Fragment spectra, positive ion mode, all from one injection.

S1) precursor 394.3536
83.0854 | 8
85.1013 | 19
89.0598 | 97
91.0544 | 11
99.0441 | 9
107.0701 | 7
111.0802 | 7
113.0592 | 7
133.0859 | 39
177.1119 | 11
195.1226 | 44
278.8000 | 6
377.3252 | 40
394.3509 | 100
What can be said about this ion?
C21H48NO5+; most likely C21H44O5 as [M+NH4]+. No structure assigned. Class: Organooxygen compounds. Estimated probability 0.92. Observed at 704 s.
Ranked candidates for C21H44O5 [M+NH4]+: 2-[2-[2-(2-tridecoxyethoxy)ethoxy]ethoxy]ethanol, CCCCCCCCCCCCCOCCOCCOCCOCCO, p=0.13; 2-[2-[2-(2-tridecan-7-yloxyethoxy)ethoxy]ethoxy]ethanol, CCCCCCC(CCCCCC)OCCOCCOCCOCCO, p=0.06; CCCCCCCCCCCC(C)OCCOCCOCCOCCO (in silico), p=0.04; none of these, p=0.77
Peak assignments: 394.3509 = C21H48NO5+ precursor; 377.3252 = C21H45O5+ loss of NH3; 195.1226 = C8H19O5+ loss of C13H29N; 113.0592 = C6H9O2+; 111.0802 = C7H11O+; 107.0701 = C4H11O3+; 99.0441 = C5H7O2+; 91.0544 = C7H7+; 85.1013 = C6H13+; 83.0854 = C6H11+

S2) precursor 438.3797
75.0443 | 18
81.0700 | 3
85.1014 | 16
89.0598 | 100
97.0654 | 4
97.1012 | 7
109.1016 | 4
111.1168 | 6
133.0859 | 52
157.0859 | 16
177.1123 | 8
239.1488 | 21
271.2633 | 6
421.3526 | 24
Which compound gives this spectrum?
C23H52NO6+; most likely C23H48O6 as [M+NH4]+. No structure assigned. Class: Organooxygen compounds. Estimated probability 0.96. Observed at 708 s.
Ranked candidates for C23H48O6 [M+NH4]+: 2-[2-[2-[2-(2-tridecoxyethoxy)ethoxy]ethoxy]ethoxy]ethanol, CCCCCCCCCCCCCOCCOCCOCCOCCOCCO, p=0.30; none of these, p=0.70
Peak assignments: 421.3526 = C23H49O6+ loss of NH3; 239.1488 = C10H23O6+ loss of C13H29N; 157.0859 = C8H13O3+; 111.1168 = C8H15+; 97.1012 = C7H13+; 85.1014 = C6H13+; 75.0443 = C3H7O2+

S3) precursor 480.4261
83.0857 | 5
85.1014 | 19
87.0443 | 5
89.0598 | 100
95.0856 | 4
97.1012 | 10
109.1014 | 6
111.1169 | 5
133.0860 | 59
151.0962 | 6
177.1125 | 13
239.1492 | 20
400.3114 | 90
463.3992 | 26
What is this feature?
C26H58NO6+; most likely C26H54O6 as [M+NH4]+. No structure assigned. Class: Organooxygen compounds. Estimated probability 0.95. Observed at 716 s.
Ranked candidates for C26H54O6 [M+NH4]+: 2-[2-[2-[2-(2-hexadecoxyethoxy)ethoxy]ethoxy]ethoxy]ethanol, CCCCCCCCCCCCCCCCOCCOCCOCCOCCOCCO, p=0.35; none of these, p=0.65
Peak assignments: 463.3992 = C26H55O6+ loss of NH3; 239.1492 = C10H23O6+; 151.0962 = C6H15O4+; 111.1169 = C8H15+; 109.1014 = C8H13+; 97.1012 = C7H13+; 95.0856 = C7H11+; 87.0443 = C4H7O2+; 85.1014 = C6H13+; 83.0857 = C6H11+

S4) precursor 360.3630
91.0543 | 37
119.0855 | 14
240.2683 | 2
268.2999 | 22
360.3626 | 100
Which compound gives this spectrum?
Composition C25H46N+; not identified further. Class: Benzene and substituted derivatives. Estimated probability 1.00. Observed at 718 s.
Peak assignments: 360.3626 = C25H46N+ precursor; 268.2999 = C18H38N+ loss of C7H8; 240.2683 = C16H34N+ loss of C9H12; 119.0855 = C9H11+; 91.0543 = C7H7+

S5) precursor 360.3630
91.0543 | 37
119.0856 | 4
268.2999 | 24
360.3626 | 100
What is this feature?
Cetalkonium, CCCCCCCCCCCCCCCC[N+](C)(C)Cc1ccccc1 or a close isomer (C25H46N, [M]+). Class: Benzene and substituted derivatives. Estimated probability 0.97. Observed at 725 s.
Ranked candidates for C25H46N [M]+: Cetalkonium, CCCCCCCCCCCCCCCC[N+](C)(C)Cc1ccccc1, p=0.97; none of these, p=0.03
Peak assignments: 360.3626 = C25H46N+ precursor; 268.2999 = C18H38N+ loss of C7H8; 119.0856 = C9H11+; 91.0543 = C7H7+

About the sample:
Source given for the study: environmental samples
Mass spectrometer: Q Exactive
Preparation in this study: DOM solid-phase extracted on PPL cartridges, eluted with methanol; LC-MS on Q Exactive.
Extract: PPL solid-phase extraction, methanol
Setting: water depth 18 m
Material: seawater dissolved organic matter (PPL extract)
Project: DOM - Patagonia Fjord
